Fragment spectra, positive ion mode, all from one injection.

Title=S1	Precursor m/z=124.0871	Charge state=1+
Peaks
124.0870 100 (C6H10N3+ (precursor))
122.0714 2
108.0115 1
107.0606 4 (C6H7N2+)
106.0290 2
96.0447 12
95.0494 3
84.9601 2
84.0561 2 (C3H6N3+)
84.0450 4
83.0609 10 (C4H7N2+)
83.0498 1
81.0704 3
81.0535 1
80.0500 29 (C5H6N+)
79.0548 2
78.0344 3 (C5H4N+)
67.0548 1 (C5H7+)
$$$$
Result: Composition C6H10N3+; not identified further. Estimated probability 1.00. Retention 2.9 min.

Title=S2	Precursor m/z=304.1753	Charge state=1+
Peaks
302.2690 6
256.2633 7
242.2395 4
241.2358 32
240.2321 5
212.2373 4
114.0632 6
113.0599 100 (C6H9O2+)
106.0866 17
95.0858 4 (C7H11+)
91.0546 19 (C7H7+)
88.0761 30
85.1016 4 (C6H13+)
71.0861 10 (C5H11+)
70.0657 5
69.0341 11 (C4H5O+)
58.0658 9
57.0706 15 (C4H9+)
$$$$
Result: Composition C14H26NO6+; not identified further. Estimated probability 0.99. Retention 2.9 min.

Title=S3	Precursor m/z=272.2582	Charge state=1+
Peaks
272.2579 100 (C16H34NO2+ (precursor))
270.3152 9
255.2509 4
255.1756 11
254.2472 26
245.2668 8
244.2630 48 (C15H34NO+)
240.2316 6
197.0443 16
196.0609 5
179.0337 8
167.0336 22
151.0387 9
150.0553 8
123.0443 5
121.0285 48
120.0445 5
110.0601 6
109.1015 8 (C8H13+)
97.1015 6 (C7H13+)
96.0447 5
95.0859 13 (C7H11+)
95.0496 7 (C6H7O+)
90.0554 20 (C3H8NO2+)
85.1016 14 (C6H13+)
83.0858 7 (C6H11+)
81.0704 14 (C6H9+)
79.0547 6 (C6H7+)
72.0449 24 (C3H6NO+)
71.0861 23 (C5H11+)
69.0705 11 (C5H9+)
67.0548 11 (C5H7+)
62.0607 27 (C2H8NO+)
60.0451 11 (C2H6NO+)
57.0706 43 (C4H9+)
55.0550 6 (C4H7+)
$$$$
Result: N-acylethanolamine; NAE 14:0; C16H33NO2; [M+H]+. Retention 3.0 min.

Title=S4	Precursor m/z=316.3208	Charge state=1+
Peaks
316.3205 100 (C19H42NO2+ (precursor))
314.0278 2
298.3096 2
256.0023 1
240.0996 2
187.1119 3
179.0338 3
151.0388 2
109.1012 1
106.0866 29 (C4H12NO2+)
104.1072 1 (C5H14NO+)
102.0914 2 (C5H12NO+)
95.0860 2
93.0701 1
91.0547 1
88.0761 23 (C4H10NO+)
86.0969 2
85.1016 4 (C6H13+)
81.0704 2
79.0547 1
71.0861 9 (C5H11+)
70.0658 14 (C4H8N+)
69.0705 2 (C5H9+)
67.0548 2
57.0706 18 (C4H9+)
55.0550 1 (C4H7+)
$$$$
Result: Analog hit: Lauryldiethanolamine | CCCCCCCCCCCCN(CCO)CCO | [M+H]+ | delta +42.0470 | +C3H6. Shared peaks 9, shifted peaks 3. That gives C19H41NO2 ([M+H]+). The formula is firmer than the structure. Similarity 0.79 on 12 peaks. Retention 2.9 min.

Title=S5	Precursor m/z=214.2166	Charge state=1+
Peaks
214.2164 100 (C13H28NO+ (precursor))
191.1456 1
173.1345 1
172.0965 1
161.1324 1
151.9400 1
135.1168 1
133.1012 1
131.9295 1
130.1225 1 (C7H16NO+)
125.9642 1
116.1072 5 (C6H14NO+)
109.1013 1 (C8H13+)
107.0859 2 (C8H11+)
102.0917 10 (C5H12NO+)
97.1015 1 (C7H13+)
95.0859 6 (C7H11+)
93.0705 2 (C7H9+)
91.0545 1
88.0762 8 (C4H10NO+)
85.1015 1 (C6H13+)
85.0653 1 (C5H9O+)
83.0860 3 (C6H11+)
81.0704 4 (C6H9+)
79.0548 2 (C6H7+)
72.0813 1 (C4H10N+)
71.0861 3 (C5H11+)
71.0498 2 (C4H7O+)
70.0658 1 (C4H8N+)
69.9296 1
69.0705 3 (C5H9+)
67.0549 3 (C5H7+)
61.0112 2
58.0295 5 (C2H4NO+)
57.0706 8 (C4H9+)
55.0549 3 (C4H7+)
$$$$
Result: Composition C13H28NO+; not identified further. Estimated probability 1.00. Retention 2.9 min.

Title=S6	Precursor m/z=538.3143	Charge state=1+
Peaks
398.2982 24
397.2944 100 (C23H41O5+)
364.2615 9 (C18H39NO4P+)
266.2840 6 (C18H36N+)
184.0734 30 (C5H15NO4P+)
159.0653 5 (C7H11O4+)
124.9999 7 (C2H6O4P+)
110.0604 5 (C6H8NO+)
109.1015 6 (C8H13+)
104.1073 8 (C5H14NO+)
95.0859 14 (C7H11+)
86.0969 15 (C5H12N+)
85.1016 9 (C6H13+)
85.0289 58 (C4H5O2+)
84.0812 4 (C5H10N+)
83.0861 7 (C6H11+)
81.0704 12 (C6H9+)
71.0862 17 (C5H11+)
69.0706 6 (C5H9+)
67.0549 9 (C5H7+)
57.0707 28 (C4H9+)
57.0342 9 (C3H5O+)
55.0550 5 (C4H7+)
$$$$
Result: Composition C25H49NO9P+; not identified further. Class: Glycerophospholipids. Estimated probability 0.95. Retention 2.9 min.

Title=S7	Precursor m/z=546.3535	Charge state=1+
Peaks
546.3525 24 (C26H54NNaO7P+ (precursor))
488.2829 7
487.2788 26 (C23H45NaO7P+)
341.3045 7 (C21H41O3+)
184.0732 33
146.9817 15 (C2H5NaO4P+)
124.9999 7
105.1105 5
104.1073 100 (C5H14NO+)
89.0601 6
86.0969 32 (C5H12N+)
81.0703 4 (C6H9+)
71.0861 7 (C5H11+)
67.0549 5
60.0815 7 (C3H10N+)
57.0706 8 (C4H9+)
$$$$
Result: Level 3: C26H54NO7P | [M+Na]+ | LPC 18:0 or isomer. Belongs to lysophosphatidylcholine. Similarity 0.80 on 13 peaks. Retention 3.0 min.

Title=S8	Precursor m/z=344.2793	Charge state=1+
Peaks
342.3070 34
277.2162 16 (C18H29O2+)
241.2346 15
240.2318 84 (C15H30NO+)
184.0729 15
164.0787 9
163.0751 74 (C10H11O2+)
135.1168 10 (C10H15+)
131.0853 8 (C10H11+)
125.0959 12 (C8H13O+)
121.1010 9 (C9H13+)
119.0855 11 (C9H11+)
117.0695 8 (C9H9+)
109.1014 25 (C8H13+)
107.0857 15 (C8H11+)
106.0371 8
105.0700 14 (C8H9+)
105.0338 100 (C7H5O+)
99.0805 8 (C6H11O+)
97.1014 14 (C7H13+)
95.0859 31 (C7H11+)
95.0492 9 (C6H7O+)
93.0702 26 (C7H9+)
91.0546 19 (C7H7+)
89.0601 8
88.0760 8
86.0969 9
85.1015 9 (C6H13+)
83.0860 13 (C6H11+)
81.0703 35 (C6H9+)
79.0548 18 (C6H7+)
71.0861 25 (C5H11+)
69.0705 21 (C5H9+)
67.0548 36 (C5H7+)
57.0706 33 (C4H9+)
55.0549 18 (C4H7+)
$$$$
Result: Composition C19H38NO4+; not identified further. Estimated probability 0.94. Retention 3.0 min.

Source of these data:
Source: Mus musculus
Mass spectrometer: Q Exactive
Study design: Untargeted LC-MS of mouse heart slices, examined for carnitine-related metabolites in positive mode. Slices were extracted with different solvent schemes, and vehicle and carnitine-treated slices plus blanks and pooled QC were run.
Sample metadata: extract: methanol-water (1:1); material: heart slices; method: C8 column, positive mode, Q Exactive; latitude and longitude as deposited: 35.19 N, 97.44 W
Title: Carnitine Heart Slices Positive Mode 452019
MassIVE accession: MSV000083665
